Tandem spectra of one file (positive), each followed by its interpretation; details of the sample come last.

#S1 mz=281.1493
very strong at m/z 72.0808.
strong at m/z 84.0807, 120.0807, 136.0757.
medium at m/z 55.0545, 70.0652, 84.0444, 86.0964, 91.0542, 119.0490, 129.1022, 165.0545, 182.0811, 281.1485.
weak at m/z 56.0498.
C14H20N2O4, [M+H]+: Val-Tyr or an isomer (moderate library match). CC(C)C(N)C(=O)NC(Cc1ccc(O)cc1)C(=O)O. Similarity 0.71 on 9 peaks. RT = 39 s.
Peaks:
- 55.0545 = C4H7+
- 72.0808 = C4H10N+
- 91.0542 = C7H7+ (loss of C7H14N2O4)
- 119.0490 = C8H7O+ (loss of C6H14N2O3)
- 136.0757 = C8H10NO+ (loss of C6H11NO3)
- 165.0545 = C9H9O3+ (loss of C5H12N2O)
- 182.0811 = C9H12NO3+ (loss of C5H9NO)
- 281.1485 = C14H21N2O4+ precursor

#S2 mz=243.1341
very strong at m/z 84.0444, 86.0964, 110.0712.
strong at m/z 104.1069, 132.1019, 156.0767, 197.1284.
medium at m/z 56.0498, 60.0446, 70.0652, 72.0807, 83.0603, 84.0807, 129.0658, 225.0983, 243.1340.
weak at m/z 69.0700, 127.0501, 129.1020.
Composition C11H19N2O4+; not identified further. Class: Carboxylic acids and derivatives. RT = 40 s.
Peaks:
- 56.0498 = C3H6N+ (loss of C8H13NO4)
- 60.0446 = C2H6NO+ (loss of C9H13NO3)
- 70.0652 = C4H8N+ (loss of C7H11NO4)
- 72.0807 = C4H10N+ (loss of C7H9NO4)
- 83.0603 = C4H7N2+ (loss of C7H12O4)
- 84.0444 = C4H6NO+ (loss of C7H13NO3)
- 84.0807 = C5H10N+ (loss of C6H9NO4)
- 86.0964 = C5H12N+ (loss of C6H7NO4)
- 104.1069 = C5H14NO+ (loss of C6H5NO3)
- 129.0658 = C5H9N2O2+ (loss of C6H10O2)
- 132.1019 = C6H14NO2+ (loss of C5H5NO2)
- 197.1284 = C10H17N2O2+ (loss of CH2O2)
- 243.1340 = C11H19N2O4+ precursor

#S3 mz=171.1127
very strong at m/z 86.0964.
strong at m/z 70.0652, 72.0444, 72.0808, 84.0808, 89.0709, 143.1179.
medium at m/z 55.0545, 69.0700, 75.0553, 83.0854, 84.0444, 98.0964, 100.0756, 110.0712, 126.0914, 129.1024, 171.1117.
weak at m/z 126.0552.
Composition C8H15N2O2+; not identified further. RT = 42 s.
Peaks:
- 55.0545 = C4H7+ (loss of C4H8N2O2)
- 69.0700 = C5H9+ (loss of C3H6N2O2)
- 70.0652 = C4H8N+ (loss of C4H7NO2)
- 72.0444 = C3H6NO+ (loss of C5H9NO)
- 72.0808 = C4H10N+ (loss of C4H5NO2)
- 75.0553 = C2H7N2O+ (loss of C6H8O)
- 83.0854 = C6H11+ (loss of C2H4N2O2)
- 84.0444 = C4H6NO+ (loss of C4H9NO)
- 84.0808 = C5H10N+ (loss of C3H5NO2)
- 86.0964 = C5H12N+ (loss of C3H3NO2)
- 89.0709 = C3H9N2O+ (loss of C5H6O)
- 98.0964 = C6H12N+ (loss of C2H3NO2)
- 100.0756 = C5H10NO+ (loss of C3H5NO)
- 126.0914 = C7H12NO+ (loss of CH3NO)
- 129.1024 = C6H13N2O+ (loss of C2H2O)
- 143.1179 = C7H15N2O+ (loss of CO)
- 171.1117 = C8H15N2O2+ precursor

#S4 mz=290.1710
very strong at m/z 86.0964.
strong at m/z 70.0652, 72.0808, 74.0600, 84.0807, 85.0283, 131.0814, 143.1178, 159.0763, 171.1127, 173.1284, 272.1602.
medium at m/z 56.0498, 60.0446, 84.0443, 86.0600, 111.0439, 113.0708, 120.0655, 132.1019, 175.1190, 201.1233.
Likely formula C12H23N3O5 ([M+H]+, ion C12H24N3O5+). RT = 42 s.
Peaks:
- 56.0498 = C3H6N+
- 60.0446 = C2H6NO+
- 70.0652 = C4H8N+
- 72.0808 = C4H10N+
- 74.0600 = C3H8NO+
- 84.0443 = C4H6NO+
- 84.0807 = C5H10N+
- 85.0283 = C4H5O2+
- 86.0600 = C4H8NO+
- 86.0964 = C5H12N+
- 111.0439 = C6H7O2+ (loss of C6H17N3O3)
- 113.0708 = C5H9N2O+ (loss of C7H15NO4)
- 120.0655 = C4H10NO3+ (loss of C8H14N2O2)
- 131.0814 = C5H11N2O2+ (loss of C7H13NO3)
- 132.1019 = C6H14NO2+ (loss of C6H10N2O3)
- 143.1178 = C7H15N2O+ (loss of C5H9NO4)
- 159.0763 = C6H11N2O3+ (loss of C6H13NO2)
- 171.1127 = C8H15N2O2+ (loss of C4H9NO3)
- 173.1284 = C8H17N2O2+ (loss of C4H7NO3)
- 201.1233 = C9H17N2O3+ (loss of C3H7NO2)
- 272.1602 = C12H22N3O4+ (loss of H2O)
Candidates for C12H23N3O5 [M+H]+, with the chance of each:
- Gly-Thr-Ile, CCC(C)C(NC(=O)C(NC(=O)CN)C(C)O)C(=O)O, p=0.08
- Ser-Ala-Ile, CCC(C)C(NC(=O)C(C)NC(=O)C(N)CO)C(=O)O, p=0.04
- Gly-Ile-Thr, CCC(C)C(NC(=O)CN)C(=O)NC(C(=O)O)C(C)O, p=0.04
- none of these, p=0.84

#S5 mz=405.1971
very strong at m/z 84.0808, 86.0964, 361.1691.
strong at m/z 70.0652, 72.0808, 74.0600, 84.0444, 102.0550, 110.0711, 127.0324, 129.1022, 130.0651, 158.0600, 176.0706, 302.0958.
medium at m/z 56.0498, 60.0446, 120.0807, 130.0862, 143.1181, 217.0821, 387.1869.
Likely formula C16H28N4O8 ([M+H]+, ion C16H29N4O8+). Class: Polypeptides. RT = 43 s.
Peaks:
- 56.0498 = C3H6N+
- 60.0446 = C2H6NO+
- 70.0652 = C4H8N+
- 72.0808 = C4H10N+
- 74.0600 = C3H8NO+
- 84.0444 = C4H6NO+
- 84.0808 = C5H10N+
- 86.0964 = C5H12N+
- 102.0550 = C4H8NO2+
- 110.0711 = C5H8N3+
- 120.0807 = C8H10N+
- 129.1022 = C6H13N2O+
- 130.0651 = C9H8N+
- 130.0862 = C6H12NO2+
- 143.1181 = C7H15N2O+
- 158.0600 = C10H8NO+
- 176.0706 = C10H10NO2+
- 217.0821 = C8H13N2O5+ (loss of C8H16N2O3)
- 387.1869 = C16H27N4O7+ (loss of H2O)

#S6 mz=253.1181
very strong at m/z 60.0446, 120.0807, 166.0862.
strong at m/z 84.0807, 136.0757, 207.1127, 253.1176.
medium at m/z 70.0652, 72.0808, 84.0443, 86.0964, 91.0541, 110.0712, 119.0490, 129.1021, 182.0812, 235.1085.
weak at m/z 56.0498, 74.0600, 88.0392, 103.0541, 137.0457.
Formula C12H16N2O4, ion [M+H]+. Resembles Ser-phe (NC(CO)C(=O)NC(Cc1ccccc1)C(=O)O) but not peak for peak; possibly an isomer. RT = 45 s.
Peaks:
- 56.0498 = C3H6N+ (loss of C9H11NO4)
- 60.0446 = C2H6NO+ (loss of C10H11NO3)
- 70.0652 = C4H8N+ (loss of C8H9NO4)
- 72.0808 = C4H10N+ (loss of C8H7NO4)
- 74.0600 = C3H8NO+ (loss of C9H9NO3)
- 84.0443 = C4H6NO+ (loss of C8H11NO3)
- 84.0807 = C5H10N+ (loss of C7H7NO4)
- 86.0964 = C5H12N+ (loss of C7H5NO4)
- 88.0392 = C3H6NO2+ (loss of C9H11NO2)
- 120.0807 = C8H10N+ (loss of C4H7NO4)
- 129.1021 = C6H13N2O+ (loss of C6H4O3)
- 136.0757 = C8H10NO+ (loss of C4H7NO3)
- 166.0862 = C9H12NO2+ (loss of C3H5NO2)
- 207.1127 = C11H15N2O2+ (loss of CH2O2)
- 235.1085 = C12H15N2O3+ (loss of H2O)
- 253.1176 = C12H17N2O4+ precursor

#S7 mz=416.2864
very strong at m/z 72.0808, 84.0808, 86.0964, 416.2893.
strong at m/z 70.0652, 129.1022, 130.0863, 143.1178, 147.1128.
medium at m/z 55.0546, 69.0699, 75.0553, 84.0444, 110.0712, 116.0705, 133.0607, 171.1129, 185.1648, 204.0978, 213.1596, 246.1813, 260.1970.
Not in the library, but it fragments like leucylvalyllysine (CC(C)CC(N)C(=O)NC(C(=O)NC(CCCCN)C(=O)O)C(C)C) offset by +57.0215 = +C2H3NO. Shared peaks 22, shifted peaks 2. That gives C19H37N5O5 ([M+H]+). The formula is firmer than the structure. RT = 45 s.
Peaks:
- 70.0652 = C4H8N+
- 72.0808 = C4H10N+
- 84.0444 = C4H6NO+
- 84.0808 = C5H10N+
- 86.0964 = C5H12N+
- 110.0712 = C5H8N3+
- 116.0705 = C5H10NO2+
- 129.1022 = C6H13N2O+
- 130.0863 = C6H12NO2+
- 133.0607 = C4H9N2O3+
- 143.1178 = C7H15N2O+
- 147.1128 = C6H15N2O2+
- 185.1648 = C10H21N2O+
- 204.0978 = C7H14N3O4+
- 213.1596 = C11H21N2O2+
- 246.1813 = C11H24N3O3+ (loss of C8H14N2O2)
- 260.1970 = C12H26N3O3+ (loss of C7H12N2O2)
- 416.2893 = C19H38N5O5+ precursor

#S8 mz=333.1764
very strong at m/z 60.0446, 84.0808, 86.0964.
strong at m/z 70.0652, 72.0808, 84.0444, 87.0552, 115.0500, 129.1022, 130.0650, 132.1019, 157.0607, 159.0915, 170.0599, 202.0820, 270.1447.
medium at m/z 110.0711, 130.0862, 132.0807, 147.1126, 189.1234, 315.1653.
Likely formula C13H24N4O6 ([M+H]+, ion C13H25N4O6+). RT = 46 s.
Peaks:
- 60.0446 = C2H6NO+
- 70.0652 = C4H8N+
- 72.0808 = C4H10N+
- 84.0444 = C4H6NO+
- 84.0808 = C5H10N+
- 86.0964 = C5H12N+
- 87.0552 = C3H7N2O+
- 110.0711 = C5H8N3+
- 115.0500 = C4H7N2O2+
- 129.1022 = C6H13N2O+
- 130.0650 = C9H8N+
- 130.0862 = C6H12NO2+
- 132.0807 = C9H10N+
- 132.1019 = C6H14NO2+
- 147.1126 = C6H15N2O2+ (loss of C7H10N2O4)
- 157.0607 = C6H9N2O3+ (loss of C7H16N2O3)
- 159.0915 = C10H11N2+ (loss of C3H14N2O6)
- 170.0599 = C11H8NO+ (loss of C2H17N3O5)
- 189.1234 = C8H17N2O3+ (loss of C5H8N2O3)
- 202.0820 = C7H12N3O4+ (loss of C6H13NO2)
- 270.1447 = C12H20N3O4+ (loss of CH5NO2)
- 315.1653 = C13H23N4O5+ (loss of H2O)
Candidates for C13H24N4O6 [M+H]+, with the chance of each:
- CCC(C)C(NC(=O)CNC(=O)CNC(=O)C(N)CO)C(=O)O (in silico), p=0.07
- CC(C)CC(NC(=O)CNC(=O)CNC(=O)C(N)CO)C(=O)O (in silico), p=0.06
- Ser-Asn-Ile, CCC(C)C(NC(=O)C(CC(N)=O)NC(=O)C(N)CO)C(=O)O, p=0.04
- Ser-Asn-Leu, CC(C)CC(NC(=O)C(CC(N)=O)NC(=O)C(N)CO)C(=O)O, p=0.04
- none of these, p=0.79

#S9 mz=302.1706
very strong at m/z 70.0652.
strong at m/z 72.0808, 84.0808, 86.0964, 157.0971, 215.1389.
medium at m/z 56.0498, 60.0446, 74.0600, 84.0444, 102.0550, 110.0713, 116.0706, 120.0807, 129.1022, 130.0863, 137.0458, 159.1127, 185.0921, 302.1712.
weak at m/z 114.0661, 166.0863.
Likely formula C13H23N3O5 ([M+H]+, ion C13H24N3O5+). RT = 46 s.
Peaks:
- 56.0498 = C3H6N+
- 60.0446 = C2H6NO+
- 70.0652 = C4H8N+
- 72.0808 = C4H10N+
- 74.0600 = C3H8NO+
- 84.0444 = C4H6NO+
- 84.0808 = C5H10N+
- 86.0964 = C5H12N+
- 102.0550 = C4H8NO2+
- 110.0713 = C5H8N3+ (loss of C8H16O5)
- 116.0706 = C5H10NO2+ (loss of C8H14N2O3)
- 120.0807 = C8H10N+ (loss of C5H14N2O5)
- 129.1022 = C6H13N2O+ (loss of C7H11NO4)
- 130.0863 = C6H12NO2+ (loss of C7H12N2O3)
- 157.0971 = C7H13N2O2+ (loss of C6H11NO3)
- 159.1127 = C7H15N2O2+ (loss of C6H9NO3)
- 185.0921 = C8H13N2O3+ (loss of C5H11NO2)
- 215.1389 = C10H19N2O3+ (loss of C3H5NO2)
- 302.1712 = C13H24N3O5+ precursor
Candidates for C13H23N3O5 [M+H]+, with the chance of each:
- Ser-Pro-Val, CC(C)C(NC(=O)C1CCCN1C(=O)C(N)CO)C(=O)O, p=0.15
- Ser-Val-Pro, CC(C)C(NC(=O)C(N)CO)C(=O)N1CCCC1C(=O)O, p=0.10
- Pro-Ser-Val, CC(C)C(NC(=O)C(CO)NC(=O)C1CCCN1)C(=O)O, p=0.07
- none of these, p=0.68

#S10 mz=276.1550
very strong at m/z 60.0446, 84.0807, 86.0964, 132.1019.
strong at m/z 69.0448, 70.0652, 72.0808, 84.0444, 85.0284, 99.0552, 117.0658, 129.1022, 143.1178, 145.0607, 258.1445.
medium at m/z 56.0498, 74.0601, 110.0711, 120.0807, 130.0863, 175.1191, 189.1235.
Likely formula C11H21N3O5 ([M+H]+, ion C11H22N3O5+). RT = 47 s.
Peaks:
- 56.0498 = C3H6N+
- 60.0446 = C2H6NO+
- 69.0448 = C3H5N2+
- 70.0652 = C4H8N+
- 72.0808 = C4H10N+
- 74.0601 = C3H8NO+
- 84.0444 = C4H6NO+ (loss of C7H16N2O4)
- 84.0807 = C5H10N+ (loss of C6H12N2O5)
- 85.0284 = C4H5O2+ (loss of C7H17N3O3)
- 86.0964 = C5H12N+ (loss of C6H10N2O5)
- 99.0552 = C4H7N2O+ (loss of C7H15NO4)
- 110.0711 = C5H8N3+ (loss of C6H14O5)
- 117.0658 = C4H9N2O2+ (loss of C7H13NO3)
- 120.0807 = C8H10N+ (loss of C3H12N2O5)
- 129.1022 = C6H13N2O+ (loss of C5H9NO4)
- 130.0863 = C6H12NO2+ (loss of C5H10N2O3)
- 132.1019 = C6H14NO2+ (loss of C5H8N2O3)
- 143.1178 = C7H15N2O+ (loss of C4H7NO4)
- 145.0607 = C5H9N2O3+ (loss of C6H13NO2)
- 189.1235 = C8H17N2O3+ (loss of C3H5NO2)
- 258.1445 = C11H20N3O4+ (loss of H2O)
Candidates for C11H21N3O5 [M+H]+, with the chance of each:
- Ser-Gly-Leu, CC(C)CC(NC(=O)CNC(=O)C(N)CO)C(=O)O, p=0.45
- Ser-Gly-Ile, CCC(C)C(NC(=O)CNC(=O)C(N)CO)C(=O)O, p=0.05
- none of these, p=0.50

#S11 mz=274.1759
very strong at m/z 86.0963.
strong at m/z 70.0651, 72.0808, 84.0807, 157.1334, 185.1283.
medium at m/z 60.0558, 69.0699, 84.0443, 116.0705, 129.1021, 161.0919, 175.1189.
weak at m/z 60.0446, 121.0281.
Likely formula C12H23N3O4 ([M+H]+, ion C12H24N3O4+). RT = 47 s.
Peaks:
- 69.0699 = C5H9+
- 70.0651 = C4H8N+
- 72.0808 = C4H10N+
- 84.0443 = C4H6NO+ (loss of C8H18N2O3)
- 84.0807 = C5H10N+ (loss of C7H14N2O4)
- 86.0963 = C5H12N+ (loss of C7H12N2O4)
- 116.0705 = C5H10NO2+ (loss of C7H14N2O2)
- 129.1021 = C6H13N2O+ (loss of C6H11NO3)
- 157.1334 = C8H17N2O+ (loss of C4H7NO3)
- 161.0919 = C6H13N2O3+ (loss of C6H11NO)
- 185.1283 = C9H17N2O2+ (loss of C3H7NO2)
Candidates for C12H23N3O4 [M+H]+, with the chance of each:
- Ile-Ala-Ala, CCC(C)C(N)C(=O)NC(C)C(=O)NC(C)C(=O)O, p=0.15
- Leu-Ala-Ala, CC(C)CC(N)C(=O)NC(C)C(=O)NC(C)C(=O)O, p=0.11
- none of these, p=0.74

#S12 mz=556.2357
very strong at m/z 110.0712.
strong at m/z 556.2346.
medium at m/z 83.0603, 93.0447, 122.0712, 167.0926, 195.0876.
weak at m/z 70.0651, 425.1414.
Likely formula C22H33N7O10 ([M+H]+, ion C22H34N7O10+). Class: Polypeptides. RT = 49 s.
Peaks:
- 83.0603 = C4H7N2+
- 93.0447 = C5H5N2+
- 110.0712 = C5H8N3+
- 122.0712 = C6H8N3+
- 167.0926 = C7H11N4O+
- 195.0876 = C8H11N4O2+
- 556.2346 = C22H34N7O10+ precursor
Candidates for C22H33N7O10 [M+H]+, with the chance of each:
- CC(C)CC(NC(=O)C(CC(=O)O)NC(=O)C(CC(=O)O)NC(=O)CNC(=O)C(N)Cc1cnc[nH]1)C(=O)O (in silico), p=0.08
- CCC(C)C(NC(=O)C(CC(=O)O)NC(=O)C(CC(=O)O)NC(=O)CNC(=O)C(N)Cc1cnc[nH]1)C(=O)O (in silico), p=0.06
- none of these, p=0.86

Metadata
Species: Mus musculus
Mass spectrometer: Q Exactive
Distance from anus: 35 cm
Treatment: uninfected control
Method: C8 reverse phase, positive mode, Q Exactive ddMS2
Time: 12 days post infection
Setting: jejunum
Material: small intestine tissue
Health: healthy
Data set: Mice GIMap Small-Intestine Positive
Repository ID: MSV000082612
